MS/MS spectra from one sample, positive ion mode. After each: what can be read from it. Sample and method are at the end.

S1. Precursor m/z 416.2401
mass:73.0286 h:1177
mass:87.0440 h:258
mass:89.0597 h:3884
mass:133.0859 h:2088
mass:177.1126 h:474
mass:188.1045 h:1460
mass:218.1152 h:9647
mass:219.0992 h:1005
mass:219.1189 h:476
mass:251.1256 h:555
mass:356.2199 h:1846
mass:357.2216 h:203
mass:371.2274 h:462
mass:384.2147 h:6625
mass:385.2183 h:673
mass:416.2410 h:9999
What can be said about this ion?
Ion C22H35NNaO5+, likely [M+Na]+ of C22H35NO5; structure open. Estimated probability 0.95. Retention time: 3.0 min.
Assigned peaks: 73.0286 C3H5O2+; 188.1045 C10H15NNaO+; 218.1152 C11H17NNaO2+; 219.0992 C11H16NaO3+; 251.1256 C12H20NaO4+; 356.2199 C20H31NNaO3+; 384.2147 C21H31NNaO4+; 416.2410 C22H35NNaO5+ precursor

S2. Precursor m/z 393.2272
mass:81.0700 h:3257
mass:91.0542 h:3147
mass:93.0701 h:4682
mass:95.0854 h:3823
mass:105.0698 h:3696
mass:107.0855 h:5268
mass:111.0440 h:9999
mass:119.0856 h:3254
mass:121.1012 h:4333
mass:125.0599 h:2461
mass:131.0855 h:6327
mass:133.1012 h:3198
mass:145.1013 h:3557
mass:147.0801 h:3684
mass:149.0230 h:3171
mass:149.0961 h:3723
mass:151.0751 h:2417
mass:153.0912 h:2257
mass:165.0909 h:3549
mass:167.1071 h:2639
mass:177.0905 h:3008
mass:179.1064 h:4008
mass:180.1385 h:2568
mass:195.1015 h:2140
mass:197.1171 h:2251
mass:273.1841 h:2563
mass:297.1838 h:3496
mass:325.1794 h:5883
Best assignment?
Ion formula C22H33O6+; adduct and structure open. Estimated probability 1.00. Retention time: 3.1 min.
Assigned peaks: 81.0700 C6H9+; 91.0542 C7H7+; 93.0701 C7H9+; 95.0854 C7H11+; 105.0698 C8H9+; 107.0855 C8H11+; 111.0440 C6H7O2+; 119.0856 C9H11+; 121.1012 C9H13+; 125.0599 C7H9O2+; 131.0855 C10H11+; 133.1012 C10H13+; 145.1013 C11H13+; 147.0801 C10H11O+; 149.0230 C8H5O3+; 149.0961 C10H13O+; 151.0751 C9H11O2+; 153.0912 C9H13O2+; 165.0909 C10H13O2+; 167.1071 C10H15O2+; 177.0905 C11H13O2+; 179.1064 C11H15O2+; 195.1015 C11H15O3+; 197.1171 C11H17O3+; 273.1841 C18H25O2+; 297.1838 C20H25O2+; 325.1794 C21H25O3+

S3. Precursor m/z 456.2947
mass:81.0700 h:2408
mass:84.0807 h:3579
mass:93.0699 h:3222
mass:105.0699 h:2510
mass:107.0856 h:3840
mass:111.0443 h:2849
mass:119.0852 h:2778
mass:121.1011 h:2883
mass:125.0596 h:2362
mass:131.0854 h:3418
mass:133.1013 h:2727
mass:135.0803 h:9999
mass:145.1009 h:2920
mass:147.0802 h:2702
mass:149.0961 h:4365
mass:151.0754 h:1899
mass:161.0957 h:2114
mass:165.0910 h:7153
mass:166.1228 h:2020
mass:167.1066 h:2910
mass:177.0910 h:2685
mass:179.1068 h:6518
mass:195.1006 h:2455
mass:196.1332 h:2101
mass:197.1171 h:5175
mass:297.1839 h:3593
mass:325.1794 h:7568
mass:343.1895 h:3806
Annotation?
Ion formula C24H42NO7+; adduct and structure open. Estimated probability 0.98. Retention time: 3.1 min.
Assigned peaks: 81.0700 C6H9+; 93.0699 C7H9+; 105.0699 C8H9+; 107.0856 C8H11+; 111.0443 C6H7O2+; 119.0852 C9H11+; 121.1011 C9H13+; 125.0596 C7H9O2+; 131.0854 C10H11+; 133.1013 C10H13+; 135.0803 C9H11O+; 145.1009 C11H13+; 147.0802 C10H11O+; 149.0961 C10H13O+; 151.0754 C9H11O2+; 161.0957 C11H13O+; 165.0910 C10H13O2+; 166.1228 C10H16NO+; 167.1066 C10H15O2+; 177.0910 C11H13O2+; 179.1068 C11H15O2+; 195.1006 C11H15O3+; 196.1332 C11H18NO2+; 197.1171 C11H17O3+; 325.1794 C21H25O3+; 343.1895 C21H27O4+

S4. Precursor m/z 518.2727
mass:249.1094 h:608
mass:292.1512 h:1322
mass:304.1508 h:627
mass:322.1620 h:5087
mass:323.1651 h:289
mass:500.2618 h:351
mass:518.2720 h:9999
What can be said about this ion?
Ion C26H41NNaO8+, likely [M+Na]+ of C26H41NO8; structure open. Estimated probability 0.91. Retention time: 3.1 min.
Assigned peaks: 249.1094 C12H18NaO4+; 292.1512 C14H23NNaO4+; 304.1508 C15H23NNaO4+; 322.1620 C15H25NNaO5+; 500.2618 C26H39NNaO7+; 518.2720 C26H41NNaO8+ precursor

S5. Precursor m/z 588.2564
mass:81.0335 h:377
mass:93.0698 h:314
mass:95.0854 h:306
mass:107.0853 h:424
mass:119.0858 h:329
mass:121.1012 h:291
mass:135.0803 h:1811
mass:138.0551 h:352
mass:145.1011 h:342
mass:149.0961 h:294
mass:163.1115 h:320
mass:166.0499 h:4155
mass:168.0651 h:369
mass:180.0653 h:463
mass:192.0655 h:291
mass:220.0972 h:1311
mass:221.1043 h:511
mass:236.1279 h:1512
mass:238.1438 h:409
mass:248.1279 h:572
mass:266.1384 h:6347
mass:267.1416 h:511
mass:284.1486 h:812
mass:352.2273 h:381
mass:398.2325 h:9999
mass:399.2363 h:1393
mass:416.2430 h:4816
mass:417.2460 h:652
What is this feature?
No annotation. Retention time: 3.1 min.

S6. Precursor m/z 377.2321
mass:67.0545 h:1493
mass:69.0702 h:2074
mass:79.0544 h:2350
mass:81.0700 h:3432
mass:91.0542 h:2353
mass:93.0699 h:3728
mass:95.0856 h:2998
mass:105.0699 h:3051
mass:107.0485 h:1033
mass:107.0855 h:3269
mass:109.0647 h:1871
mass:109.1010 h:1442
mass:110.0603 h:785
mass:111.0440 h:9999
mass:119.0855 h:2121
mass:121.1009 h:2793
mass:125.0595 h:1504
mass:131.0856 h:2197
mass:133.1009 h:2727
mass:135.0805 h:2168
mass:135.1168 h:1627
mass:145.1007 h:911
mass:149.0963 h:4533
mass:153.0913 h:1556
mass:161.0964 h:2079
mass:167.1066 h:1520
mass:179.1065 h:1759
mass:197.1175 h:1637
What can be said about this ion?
Ion formula C22H33O5+; adduct and structure open. Estimated probability 1.00. Retention time: 3.1 min.
Assigned peaks: 67.0545 C5H7+; 69.0702 C5H9+; 79.0544 C6H7+; 81.0700 C6H9+; 91.0542 C7H7+; 93.0699 C7H9+; 95.0856 C7H11+; 105.0699 C8H9+; 107.0485 C7H7O+; 107.0855 C8H11+; 109.0647 C7H9O+; 109.1010 C8H13+; 111.0440 C6H7O2+; 119.0855 C9H11+; 121.1009 C9H13+; 125.0595 C7H9O2+; 131.0856 C10H11+; 133.1009 C10H13+; 135.0805 C9H11O+; 135.1168 C10H15+; 145.1007 C11H13+; 149.0963 C10H13O+; 153.0913 C9H13O2+; 161.0964 C11H13O+; 167.1066 C10H15O2+; 179.1065 C11H15O2+; 197.1175 C11H17O3+

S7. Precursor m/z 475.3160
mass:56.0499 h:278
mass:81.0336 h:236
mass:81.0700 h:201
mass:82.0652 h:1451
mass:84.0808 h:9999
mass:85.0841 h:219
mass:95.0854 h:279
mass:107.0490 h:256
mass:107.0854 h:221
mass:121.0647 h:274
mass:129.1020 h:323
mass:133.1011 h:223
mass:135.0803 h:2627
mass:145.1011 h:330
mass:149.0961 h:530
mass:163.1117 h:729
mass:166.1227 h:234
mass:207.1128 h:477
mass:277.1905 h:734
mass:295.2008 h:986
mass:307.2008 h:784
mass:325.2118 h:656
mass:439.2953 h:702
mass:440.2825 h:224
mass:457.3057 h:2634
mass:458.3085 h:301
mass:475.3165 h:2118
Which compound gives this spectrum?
Ion formula probably C27H43N2O5+. Estimated probability 0.51. Retention time: 3.2 min.
Assigned peaks: 82.0652 C5H8N+; 84.0808 C5H10N+; 135.0803 C9H11O+; 149.0961 C10H13O+; 163.1117 C11H15O+; 207.1128 C11H15N2O2+; 277.1905 C16H25N2O2+; 295.2008 C16H27N2O3+; 307.2008 C17H27N2O3+; 325.2118 C17H29N2O4+; 439.2953 C27H39N2O3+; 457.3057 C27H41N2O4+; 475.3165 C27H43N2O5+ precursor

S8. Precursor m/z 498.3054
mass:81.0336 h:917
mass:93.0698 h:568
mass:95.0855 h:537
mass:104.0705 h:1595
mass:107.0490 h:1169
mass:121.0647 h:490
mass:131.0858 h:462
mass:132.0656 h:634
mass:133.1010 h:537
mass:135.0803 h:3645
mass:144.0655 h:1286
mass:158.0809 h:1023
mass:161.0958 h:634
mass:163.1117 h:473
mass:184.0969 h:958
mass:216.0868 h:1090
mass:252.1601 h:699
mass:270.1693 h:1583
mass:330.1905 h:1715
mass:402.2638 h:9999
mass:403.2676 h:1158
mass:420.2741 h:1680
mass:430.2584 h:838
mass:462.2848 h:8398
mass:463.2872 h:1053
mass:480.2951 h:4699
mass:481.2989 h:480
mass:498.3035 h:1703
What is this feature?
Ion formula C26H44NO8+; adduct and structure open. Estimated probability 1.00. Retention time: 3.2 min.
Assigned peaks: 81.0336 C5H5O+; 93.0698 C7H9+; 95.0855 C7H11+; 104.0705 C4H10NO2+; 107.0490 C7H7O+; 121.0647 C8H9O+; 131.0858 C10H11+; 132.0656 C5H10NO3+; 133.1010 C10H13+; 135.0803 C9H11O+; 144.0655 C6H10NO3+; 158.0809 C7H12NO3+; 161.0958 C11H13O+; 163.1117 C11H15O+; 184.0969 C9H14NO3+; 216.0868 C9H14NO5+; 252.1601 C14H22NO3+; 270.1693 C14H24NO4+; 330.1905 C16H28NO6+; 402.2638 C24H36NO4+; 420.2741 C24H38NO5+; 430.2584 C25H36NO5+; 462.2848 C26H40NO6+; 480.2951 C26H42NO7+; 498.3035 C26H44NO8+ precursor

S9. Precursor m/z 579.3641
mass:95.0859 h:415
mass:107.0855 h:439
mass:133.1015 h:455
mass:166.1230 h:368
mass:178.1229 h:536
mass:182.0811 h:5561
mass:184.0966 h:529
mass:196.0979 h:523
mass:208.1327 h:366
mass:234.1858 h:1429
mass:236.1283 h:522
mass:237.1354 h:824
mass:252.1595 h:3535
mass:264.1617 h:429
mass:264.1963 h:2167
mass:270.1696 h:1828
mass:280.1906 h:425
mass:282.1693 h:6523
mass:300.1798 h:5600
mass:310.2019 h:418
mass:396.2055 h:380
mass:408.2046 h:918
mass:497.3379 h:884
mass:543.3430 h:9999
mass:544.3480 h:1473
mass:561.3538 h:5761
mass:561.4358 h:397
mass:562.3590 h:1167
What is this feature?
Ion formula probably C31H51N2O8+. Estimated probability 0.65. Retention time: 3.2 min.
Assigned peaks: 95.0859 C7H11+; 107.0855 C8H11+; 133.1015 C10H13+; 178.1229 C11H16NO+; 182.0811 C9H12NO3+; 184.0966 C9H14NO3+; 234.1858 C15H24NO+; 236.1283 C13H18NO3+; 252.1595 C14H22NO3+; 264.1963 C16H26NO2+; 270.1696 C14H24NO4+; 280.1906 C16H26NO3+; 282.1693 C15H24NO4+; 300.1798 C15H26NO5+; 310.2019 C17H28NO4+; 497.3379 C30H45N2O4+; 543.3430 C31H47N2O6+; 561.3538 C31H49N2O7+

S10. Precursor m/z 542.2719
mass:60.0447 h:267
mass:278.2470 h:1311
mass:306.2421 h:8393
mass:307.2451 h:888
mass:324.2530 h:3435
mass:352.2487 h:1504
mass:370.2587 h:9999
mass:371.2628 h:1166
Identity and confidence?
Not annotated. Retention time: 3.2 min.

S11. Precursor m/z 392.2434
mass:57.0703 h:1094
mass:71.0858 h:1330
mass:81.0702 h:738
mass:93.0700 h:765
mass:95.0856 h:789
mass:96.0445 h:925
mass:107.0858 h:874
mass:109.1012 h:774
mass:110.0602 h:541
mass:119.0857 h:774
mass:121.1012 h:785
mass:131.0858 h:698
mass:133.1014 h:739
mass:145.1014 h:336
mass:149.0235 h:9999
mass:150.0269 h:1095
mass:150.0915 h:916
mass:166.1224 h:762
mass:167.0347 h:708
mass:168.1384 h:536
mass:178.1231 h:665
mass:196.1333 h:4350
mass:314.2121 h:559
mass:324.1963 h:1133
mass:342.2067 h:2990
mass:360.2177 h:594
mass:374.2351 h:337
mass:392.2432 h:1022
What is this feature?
Ion C22H34NO5+, likely [M+H]+ of C22H33NO5; structure open. Estimated probability 0.87. Retention time: 3.3 min.
Assigned peaks: 57.0703 C4H9+; 71.0858 C5H11+; 81.0702 C6H9+; 93.0700 C7H9+; 95.0856 C7H11+; 96.0445 C5H6NO+; 107.0858 C8H11+; 109.1012 C8H13+; 110.0602 C6H8NO+; 119.0857 C9H11+; 121.1012 C9H13+; 131.0858 C10H11+; 133.1014 C10H13+; 149.0235 C8H5O3+; 150.0915 C9H12NO+; 166.1224 C10H16NO+; 167.0347 C8H7O4+; 168.1384 C10H18NO+; 178.1231 C11H16NO+; 196.1333 C11H18NO2+; 314.2121 C20H28NO2+; 324.1963 C21H26NO2+; 342.2067 C21H28NO3+; 360.2177 C21H30NO4+; 392.2432 C22H34NO5+ precursor

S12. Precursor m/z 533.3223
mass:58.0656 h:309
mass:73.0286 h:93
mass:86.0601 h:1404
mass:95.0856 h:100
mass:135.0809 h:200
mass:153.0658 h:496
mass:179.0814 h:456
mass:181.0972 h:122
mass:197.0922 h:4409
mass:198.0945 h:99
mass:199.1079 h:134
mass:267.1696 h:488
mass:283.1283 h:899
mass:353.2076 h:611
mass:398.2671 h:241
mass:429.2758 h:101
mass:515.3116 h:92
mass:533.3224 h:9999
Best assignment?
Ion formula C29H45N2O7+; adduct and structure open. Estimated probability 0.94. Retention time: 3.3 min.
Assigned peaks: 58.0656 C3H8N+; 86.0601 C4H8NO+; 135.0809 C9H11O+; 153.0658 C7H9N2O2+; 179.0814 C9H11N2O2+; 197.0922 C9H13N2O3+; 267.1696 C14H23N2O3+; 283.1283 C13H19N2O5+; 353.2076 C18H29N2O5+; 533.3224 C29H45N2O7+ precursor

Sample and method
Source given for the study: environmental samples
MS platform: Q Exactive
Preparation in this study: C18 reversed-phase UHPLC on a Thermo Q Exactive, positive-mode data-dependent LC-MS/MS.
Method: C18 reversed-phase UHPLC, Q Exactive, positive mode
Title: EMP 500 Metabolomics
